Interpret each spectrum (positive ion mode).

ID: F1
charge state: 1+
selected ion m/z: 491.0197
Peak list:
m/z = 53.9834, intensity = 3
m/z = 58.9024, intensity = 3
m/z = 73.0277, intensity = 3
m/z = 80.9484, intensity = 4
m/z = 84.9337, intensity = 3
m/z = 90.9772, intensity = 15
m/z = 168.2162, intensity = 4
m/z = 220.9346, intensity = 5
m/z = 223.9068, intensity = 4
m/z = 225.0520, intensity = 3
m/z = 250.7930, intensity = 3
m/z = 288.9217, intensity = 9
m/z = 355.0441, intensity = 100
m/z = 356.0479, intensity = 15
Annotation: Not annotated. Retention time: 3.4 min.

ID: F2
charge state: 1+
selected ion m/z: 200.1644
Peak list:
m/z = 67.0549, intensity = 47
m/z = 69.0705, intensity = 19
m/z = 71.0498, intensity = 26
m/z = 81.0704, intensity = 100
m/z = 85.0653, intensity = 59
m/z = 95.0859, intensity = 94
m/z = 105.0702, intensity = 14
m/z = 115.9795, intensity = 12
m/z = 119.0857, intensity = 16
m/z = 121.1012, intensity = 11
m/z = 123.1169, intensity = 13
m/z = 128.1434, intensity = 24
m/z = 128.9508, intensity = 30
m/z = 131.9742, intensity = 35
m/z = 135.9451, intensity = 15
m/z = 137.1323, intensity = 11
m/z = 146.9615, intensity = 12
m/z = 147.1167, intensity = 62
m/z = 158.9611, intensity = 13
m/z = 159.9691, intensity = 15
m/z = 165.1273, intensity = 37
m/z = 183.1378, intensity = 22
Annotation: The ion is C11H22NO2+. Estimated probability 0.96. Retention time: 3.4 min.
Peak assignments: 67.0549: C5H7+ (C6H15NO2 lost); 69.0705: C5H9+ (C6H13NO2 lost); 71.0498: C4H7O+ (C7H15NO lost); 81.0704: C6H9+ (C5H13NO2 lost); 85.0653: C5H9O+ (C6H13NO lost); 95.0859: C7H11+ (C4H11NO2 lost); 105.0702: C8H9+ (C3H13NO2 lost); 119.0857: C9H11+ (C2H11NO2 lost); 121.1012: C9H13+ (C2H9NO2 lost); 123.1169: C9H15+ (C2H7NO2 lost); 137.1323: C10H17+ (CH5NO2 lost); 147.1167: C11H15+ (2 H2O + NH3 lost); 165.1273: C11H17O+ (H2O + NH3 lost); 183.1378: C11H19O2+ (NH3 lost)

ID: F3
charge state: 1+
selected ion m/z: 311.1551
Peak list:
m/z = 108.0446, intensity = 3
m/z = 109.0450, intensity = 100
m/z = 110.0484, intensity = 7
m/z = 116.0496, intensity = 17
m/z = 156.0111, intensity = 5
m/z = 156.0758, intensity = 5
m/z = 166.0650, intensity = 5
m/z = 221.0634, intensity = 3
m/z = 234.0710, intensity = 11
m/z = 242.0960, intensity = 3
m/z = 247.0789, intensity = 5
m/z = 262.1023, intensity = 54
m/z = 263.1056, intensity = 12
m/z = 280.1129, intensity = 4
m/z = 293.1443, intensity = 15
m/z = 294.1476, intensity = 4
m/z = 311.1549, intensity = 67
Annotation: C19H19FN2O, [M+H]+: N-desmethyl-citalopram or an isomer (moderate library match). CNCCCC1(c2ccc(F)cc2)OCc2cc(C#N)ccc21. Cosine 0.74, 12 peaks. Retention time: 3.5 min.
Peak assignments: 109.0450: C7H6F+; 166.0650: C12H8N+ (C7H12FNO lost); 234.0710: C16H9FN+ (C3H11NO lost); 262.1023: C18H13FN+ (CH7NO lost); 293.1443: C19H18FN2+ (H2O lost); 311.1549: C19H20FN2O+ (precursor)

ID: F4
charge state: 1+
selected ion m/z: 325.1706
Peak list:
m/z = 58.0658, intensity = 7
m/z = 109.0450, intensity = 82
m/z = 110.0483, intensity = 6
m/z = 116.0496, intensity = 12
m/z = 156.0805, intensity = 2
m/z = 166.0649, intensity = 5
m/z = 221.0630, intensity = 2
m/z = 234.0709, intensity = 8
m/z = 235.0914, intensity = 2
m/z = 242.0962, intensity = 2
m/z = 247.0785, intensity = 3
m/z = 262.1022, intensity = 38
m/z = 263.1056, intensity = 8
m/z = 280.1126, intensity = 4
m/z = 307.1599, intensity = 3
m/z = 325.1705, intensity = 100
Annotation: Level 2: Citalopram | C20H21FN2O | [M+H]+ | CN(C)CCCC1(c2ccc(F)cc2)OCc2cc(C#N)ccc21. Retention time: 3.5 min.
Peak assignments: 58.0658: C3H8N+ dimethyliminium; 109.0450: C7H6F+ fluorobenzyl; 116.0496: C8H6N+; 156.0805: C11H10N+ (C9H12FNO lost); 166.0649: C12H8N+ (C8H14FNO lost); 235.0914: C17H12F+ (C3H10N2O lost); 262.1022: C18H13FN+ (C2H9NO lost); 280.1126: C18H15FNO+ (C2H7N lost); 307.1599: C20H20FN2+ (H2O lost); 325.1705: C20H22FN2O+ (precursor)

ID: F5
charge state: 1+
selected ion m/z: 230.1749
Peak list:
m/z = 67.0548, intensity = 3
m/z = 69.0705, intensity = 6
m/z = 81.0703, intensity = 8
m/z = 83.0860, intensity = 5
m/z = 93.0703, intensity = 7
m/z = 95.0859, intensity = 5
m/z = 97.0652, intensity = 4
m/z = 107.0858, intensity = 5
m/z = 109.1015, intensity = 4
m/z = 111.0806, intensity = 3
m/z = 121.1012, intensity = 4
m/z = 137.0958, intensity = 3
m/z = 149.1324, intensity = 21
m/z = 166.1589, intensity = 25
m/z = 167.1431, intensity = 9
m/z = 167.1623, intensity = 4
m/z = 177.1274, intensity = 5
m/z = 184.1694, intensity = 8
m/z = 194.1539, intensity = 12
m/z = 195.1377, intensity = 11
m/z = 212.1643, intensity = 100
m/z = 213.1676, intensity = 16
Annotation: Ion C12H24NO3+, likely [M+H]+ of C12H23NO3; structure open. Likely class: Fatty Acyls. Estimated probability 0.96. Retention time: 3.5 min.
Peak assignments: 69.0705: C5H9+ (C7H15NO3 lost); 81.0703: C6H9+ (C6H15NO3 lost); 83.0860: C6H11+ (C6H13NO3 lost); 93.0703: C7H9+ (C5H15NO3 lost); 95.0859: C7H11+ (C5H13NO3 lost); 97.0652: C6H9O+ (C6H15NO2 lost); 107.0858: C8H11+ (C4H13NO3 lost); 121.1012: C9H13+ (C3H11NO3 lost); 149.1324: C11H17+ (CH7NO3 lost); 166.1589: C11H20N+ (CH2O2 + H2O lost); 167.1431: C11H19O+ (CH5NO2 lost); 177.1274: C12H17O+ (2 H2O + NH3 lost); 184.1694: C11H22NO+ (CH2O2 lost); 194.1539: C12H20NO+ (2 H2O lost); 195.1377: C12H19O2+ (H2O + NH3 lost); 212.1643: C12H22NO2+ (H2O lost)
Ranked candidates for C12H23NO3 [M+H]+: 12-amino-12-oxododecanoic acid, NC(=O)CCCCCCCCCCC(=O)O (in silico) (21%); not listed (79%)

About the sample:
Organism: Homo sapiens
Mass spectrometer: Q Exactive
Material: blood plasma
Dataset: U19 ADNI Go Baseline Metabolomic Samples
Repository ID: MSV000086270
